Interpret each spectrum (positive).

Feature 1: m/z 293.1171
155.049,0.044 (C11H7O+)
183.044,0.102 (C12H7O2+)
203.086,0.031
205.101,0.054 (C16H13+)
215.085,0.479 (C17H11+)
233.096,0.113 (C17H13O+)
242.073,0.045
243.080,0.344 (C18H11O+)
261.091,1.000 (C18H13O2+)
278.094,0.067
293.117,0.143 (precursor)
Call: The ion is C19H17O3+. Confidence 1.00. Elutes at 657 s.

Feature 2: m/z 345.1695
79.055,0.437 (C6H7+)
81.070,0.489 (C6H9+)
83.050,0.455 (C5H7O+)
93.070,0.575 (C7H9+)
95.086,0.596 (C7H11+)
105.070,0.847 (C8H9+)
107.086,0.648 (C8H11+)
119.086,0.598 (C9H11+)
121.065,0.725 (C8H9O+)
121.101,1.000 (C9H13+)
131.086,0.439 (C10H11+)
133.065,0.494 (C9H9O+)
147.080,0.440 (C10H11O+)
147.117,0.464 (C11H15+)
Call: The ion is C20H25O5+. Confidence 1.00. Elutes at 659 s.

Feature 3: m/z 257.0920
91.055,0.043 (C7H7+)
103.055,0.050 (C8H7+)
120.081,0.051 (C8H10N+)
130.065,0.038
142.065,0.045 (C10H8N+)
144.081,0.128 (C10H10N+)
159.092,0.053 (C10H11N2+)
160.076,0.053 (C10H10NO+)
170.060,0.125 (C11H8NO+)
187.087,0.144 (C11H11N2O+)
188.071,0.045 (C11H10NO2+)
211.087,0.044 (C13H11N2O+)
215.081,1.000 (C12H11N2O2+)
257.092,0.060 (precursor)
Call: Likely formula C14H12N2O3 ([M+H]+, ion C14H13N2O3+). Confidence 0.84. Elutes at 660 s.
Possible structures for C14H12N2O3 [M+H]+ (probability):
- N-[3-(aziridin-1-yl)-1,4-dioxonaphthalen-2-yl]acetamide, CC(=O)NC1=C(N2CC2)C(=O)c2ccccc2C1=O 0.06
- CC(=O)NC1=CC(=O)C(Cc2ccccc2)=NC1=O (in silico) 0.04
- other 0.90

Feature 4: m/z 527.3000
79.055,0.256 (C6H7+)
81.070,0.309 (C6H9+)
91.055,0.238 (C7H7+)
93.070,0.542 (C7H9+)
105.070,0.351 (C8H9+)
107.086,0.382 (C8H11+)
109.065,0.292 (C7H9O+)
111.081,0.140 (C7H11O+)
121.101,0.847 (C9H13+)
131.086,0.412 (C10H11+)
139.112,0.478 (C9H15O+)
149.096,0.529 (C10H13O+)
159.081,0.239 (C11H11O+)
177.091,1.000 (C11H13O2+)
Call: Ion formula probably C31H43O7+. Confidence 0.79. Elutes at 667 s.

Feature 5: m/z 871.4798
179.104,0.034
309.167,0.046 (C15H26NaO5+)
327.178,0.048 (C15H28NaO6+)
411.178,1.000 (C22H28NaO6+)
567.293,0.495 (C31H44NaO8+)
715.366,0.077 (C37H56NaO12+)
871.481,0.507 (precursor)
Call: Likely formula C46H72O14 ([M+Na]+, ion C46H72NaO14+). Confidence 0.97. Elutes at 675 s.
Possible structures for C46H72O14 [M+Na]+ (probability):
- CC(O)C(C)C=CC(=O)C(C)C(O)C(C)C1OC(=O)C=CC=CC(C)C(C(C)C(O)C(C)C2(O)CC(OC3CC(O)C(O)C(C)O3)C(C)C(C)O2)OC(=O)C=CC=CC1C (in silico) 0.11
- other 0.89

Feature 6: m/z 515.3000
79.055,0.252 (C6H7+)
81.070,0.176 (C6H9+)
91.055,0.316 (C7H7+)
93.070,0.722 (C7H9+)
105.070,0.458 (C8H9+)
107.086,0.465 (C8H11+)
119.086,0.174 (C9H11+)
121.065,0.194 (C8H9O+)
121.101,1.000 (C9H13+)
131.086,0.506 (C10H11+)
149.096,0.656 (C10H13O+)
159.080,0.303 (C11H11O+)
177.091,0.918 (C11H13O2+)
177.127,0.263 (C12H17O+)
Call: Likely formula C30H42O7 ([M+H]+, ion C30H43O7+). Confidence 0.71. Elutes at 689 s.

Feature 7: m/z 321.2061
79.055,0.375 (C6H7+)
81.070,0.431 (C6H9+)
93.070,0.513 (C7H9+)
95.086,0.325 (C7H11+)
97.065,0.652 (C6H9O+)
105.070,0.358 (C8H9+)
107.086,0.541 (C8H11+)
119.086,0.319 (C9H11+)
121.101,0.559 (C9H13+)
131.086,0.512 (C10H11+)
149.096,0.625 (C10H13O+)
177.091,0.610 (C11H13O2+)
195.102,1.000 (C11H15O3+)
321.202,0.374
Call: Likely formula C19H28O4 ([M+H]+, ion C19H29O4+). Confidence 0.73. Elutes at 691 s.

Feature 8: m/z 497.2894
79.055,0.543 (C6H7+)
91.055,0.467 (C7H7+)
93.070,0.994 (C7H9+)
97.065,0.404 (C6H9O+)
105.070,0.587 (C8H9+)
107.086,0.649 (C8H11+)
121.101,1.000 (C9H13+)
122.105,0.416
131.086,0.509 (C10H11+)
135.081,0.416 (C9H11O+)
149.096,0.654 (C10H13O+)
177.091,0.657 (C11H13O2+)
177.127,0.688 (C12H17O+)
178.131,0.448
Call: The ion is C30H41O6+. This ion alone may not settle the call. Confidence 0.92. Elutes at 691 s.

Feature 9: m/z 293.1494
81.070,0.231 (C6H9+)
83.086,0.094 (C6H11+)
93.070,0.052 (C7H9+)
95.086,0.300 (C7H11+)
97.102,0.091 (C7H13+)
100.076,0.327 (C5H10NO+)
107.086,0.052 (C8H11+)
109.101,0.187 (C8H13+)
120.081,1.000 (C8H10N+)
121.101,0.059 (C9H13+)
123.117,0.091 (C9H15+)
146.081,0.077 (C6H12NO3+)
214.123,0.055 (C14H16NO+)
247.144,0.951 (C14H19N2O2+)
Call: Likely formula C15H20N2O4 ([M+H]+, ion C15H21N2O4+). Confidence 0.91. Elutes at 692 s.
Possible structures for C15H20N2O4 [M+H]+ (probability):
- CC(C)CC(=NO)C(=O)NC(Cc1ccccc1)C(=O)O 0.20
- other 0.80

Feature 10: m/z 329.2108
93.070,0.115 (C7H9+)
95.086,0.163 (C7H11+)
107.086,0.354 (C8H11+)
109.102,0.138 (C8H13+)
119.086,0.217 (C9H11+)
121.101,0.126 (C9H13+)
123.081,0.146 (C8H11O+)
125.096,0.419 (C8H13O+)
133.101,0.166 (C10H13+)
135.117,0.380 (C10H15+)
149.096,1.000 (C10H13O+)
161.133,0.227 (C12H17+)
207.138,0.126 (C13H19O2+)
247.169,0.224 (C16H23O2+)
Call: Ion formula probably C21H29O3+. Confidence 0.80. Elutes at 706 s.

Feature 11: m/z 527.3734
81.071,0.401 (C6H9+)
93.070,0.638 (C7H9+)
95.086,0.409 (C7H11+)
105.070,0.401 (C8H9+)
107.086,0.630 (C8H11+)
109.102,0.441 (C8H13+)
119.086,0.378 (C9H11+)
121.101,1.000 (C9H13+)
131.086,0.385 (C10H11+)
133.101,0.362 (C10H13+)
139.112,0.407 (C9H15O+)
149.096,0.426 (C10H13O+)
159.117,0.292 (C12H15+)
177.091,0.754 (C11H13O2+)
Call: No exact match. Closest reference: Enoxolone, CC1(C(=O)O)CCC2(C)CCC3(C)C(=C2C1)CC(=O)C1C2(C)CCC(O)C(C)(C)C2CCC13C ([M+H]+ 471.3469), shifted by +56.0262 (+C3H4O). 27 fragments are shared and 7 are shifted. Likely C33H50O5, observed as [M+H]+. The scaffold is a hypothesis. Elutes at 711 s.

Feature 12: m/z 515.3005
79.055,0.219 (C6H7+)
91.055,0.292 (C7H7+)
93.070,0.668 (C7H9+)
97.065,0.193 (C6H9O+)
105.070,0.438 (C8H9+)
107.086,0.481 (C8H11+)
119.086,0.188 (C9H11+)
121.065,0.183 (C8H9O+)
121.101,0.945 (C9H13+)
131.086,0.513 (C10H11+)
149.096,0.667 (C10H13O+)
159.080,0.295 (C11H11O+)
177.091,1.000 (C11H13O2+)
177.127,0.243 (C12H17O+)
Call: The ion is C30H43O7+. Confidence 1.00. Elutes at 714 s.

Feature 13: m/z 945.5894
84.045,0.128 (C4H6NO+)
96.045,0.064 (C5H6NO+)
107.086,0.167 (C8H11+)
109.101,0.078 (C8H13+)
123.081,0.082 (C8H11O+)
125.096,0.250 (C8H13O+)
126.055,0.380 (C6H8NO2+)
138.055,1.000 (C7H8NO2+)
144.065,0.204 (C6H10NO3+)
149.096,0.261 (C10H13O+)
168.065,0.263 (C8H10NO3+)
186.076,0.229 (C8H12NO4+)
204.087,0.551 (C8H14NO5+)
657.436,0.084
Call: Likely formula C48H81NO16 ([M+NH4]+, ion C48H85N2O16+). Confidence 0.98. Elutes at 718 s.

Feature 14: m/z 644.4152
81.070,0.431 (C6H9+)
84.081,0.860 (C5H10N+)
93.070,0.509 (C7H9+)
95.086,0.734 (C7H11+)
107.086,0.690 (C8H11+)
109.102,0.495 (C8H13+)
119.086,0.422 (C9H11+)
121.101,0.446 (C9H13+)
130.086,0.815 (C6H12NO2+)
133.101,0.490 (C10H13+)
135.081,1.000 (C9H11O+)
159.117,0.531 (C12H15+)
161.132,0.409 (C12H17+)
324.144,0.437 (C16H22NO6+)
Call: The ion is C37H58NO8+. Confidence 0.98. Elutes at 732 s.

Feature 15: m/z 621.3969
81.070,0.197 (C6H9+)
95.086,0.220 (C7H11+)
105.070,0.249 (C8H9+)
107.086,0.607 (C8H11+)
108.089,0.197
109.102,0.337 (C8H13+)
119.086,0.148 (C9H11+)
121.101,0.237 (C9H13+)
123.081,0.227 (C8H11O+)
125.096,1.000 (C8H13O+)
126.100,0.279
137.096,0.151 (C9H13O+)
149.096,0.623 (C10H13O+)
150.099,0.265
Call: The ion is C35H57O9+. Confidence 1.00. Elutes at 735 s.

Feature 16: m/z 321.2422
81.071,0.834 (C6H9+)
93.070,0.459 (C7H9+)
95.086,1.000 (C7H11+)
107.086,0.628 (C8H11+)
109.102,0.860 (C8H13+)
119.086,0.443 (C9H11+)
121.101,0.638 (C9H13+)
123.117,0.602 (C9H15+)
133.101,0.414 (C10H13+)
135.117,0.380 (C10H15+)
147.117,0.473 (C11H15+)
189.164,0.684 (C14H21+)
203.180,0.352 (C15H23+)
303.232,0.737 (C20H31O2+)
Call: The ion is C20H33O3+. Confidence 1.00. Elutes at 748 s.

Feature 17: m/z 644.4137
81.070,0.667 (C6H9+)
84.081,0.831 (C5H10N+)
93.070,0.631 (C7H9+)
95.086,0.739 (C7H11+)
105.070,0.449 (C8H9+)
107.086,1.000 (C8H11+)
109.102,0.554 (C8H13+)
119.086,0.672 (C9H11+)
121.101,0.649 (C9H13+)
125.096,0.485 (C8H13O+)
130.086,0.730 (C6H12NO2+)
133.101,0.572 (C10H13+)
135.117,0.640 (C10H15+)
159.117,0.620 (C12H15+)
Call: The ion is C37H58NO8+. Confidence 0.98. Elutes at 759 s.

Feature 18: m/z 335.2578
81.070,0.128 (C6H9+)
93.070,0.171 (C7H9+)
95.086,0.190 (C7H11+)
107.086,0.389 (C8H11+)
109.101,0.196 (C8H13+)
111.081,0.106 (C7H11O+)
119.086,0.125 (C9H11+)
121.101,0.118 (C9H13+)
125.096,0.351 (C8H13O+)
133.101,0.087 (C10H13+)
135.117,1.000 (C10H15+)
161.132,0.113 (C12H17+)
251.200,0.136
317.248,0.095 (C21H33O2+)
Call: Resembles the [M+H-H2O]+ spectrum of FA 18:3;O (m/z 277.2162); the precursor differs by +C3H6O. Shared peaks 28, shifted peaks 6. Ion formula C21H35O3+. The formula is firmer than the structure. Elutes at 762 s.

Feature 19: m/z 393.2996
81.071,0.207 (C6H9+)
93.070,0.318 (C7H9+)
95.086,0.343 (C7H11+)
107.086,0.562 (C8H11+)
109.102,0.454 (C8H13+)
111.081,0.178 (C7H11O+)
119.086,0.170 (C9H11+)
125.096,0.245 (C8H13O+)
135.081,0.401 (C9H11O+)
135.117,0.363 (C10H15+)
137.096,1.000 (C9H13O+)
153.091,0.648 (C9H13O2+)
165.128,0.260 (C11H17O+)
251.164,0.173 (C15H23O3+)
Call: The ion is C24H41O4+. Confidence 0.99. Elutes at 763 s.

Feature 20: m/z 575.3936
95.086,0.646 (C7H11+)
99.081,0.733 (C6H11O+)
107.086,0.881 (C8H11+)
109.102,0.711 (C8H13+)
121.101,0.613 (C9H13+)
123.081,0.610 (C8H11O+)
123.117,0.549 (C9H15+)
133.101,0.514 (C10H13+)
137.096,0.492 (C9H13O+)
147.117,0.721 (C11H15+)
159.117,0.538 (C12H15+)
163.112,0.704 (C11H15O+)
165.127,1.000 (C11H17O+)
249.185,0.805 (C16H25O2+)
Call: Ion formula probably C34H55O7+. Confidence 0.63. Elutes at 763 s.

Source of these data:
Sample origin: Streptomyces sp. 11-1-2
Acquired on: Q Exactive
Study design: Streptomyces sp. 11-1-2, a potato scab pathogen, was cultured on two nutrient-rich agar media to profile its specialized metabolites, including the phytotoxins nigericin and geldanamycin. Extracts from strain cultures were compared with medium-only controls.
Genotype: wild type
Strain: 11-1-2
Medium: yeast extract-malt extract-starch agar
Time: 14 days
Material: agar culture ethyl acetate extract
Data set: Metabolomics of plant pathogen Streptomyces sp. 11-1-2
MassIVE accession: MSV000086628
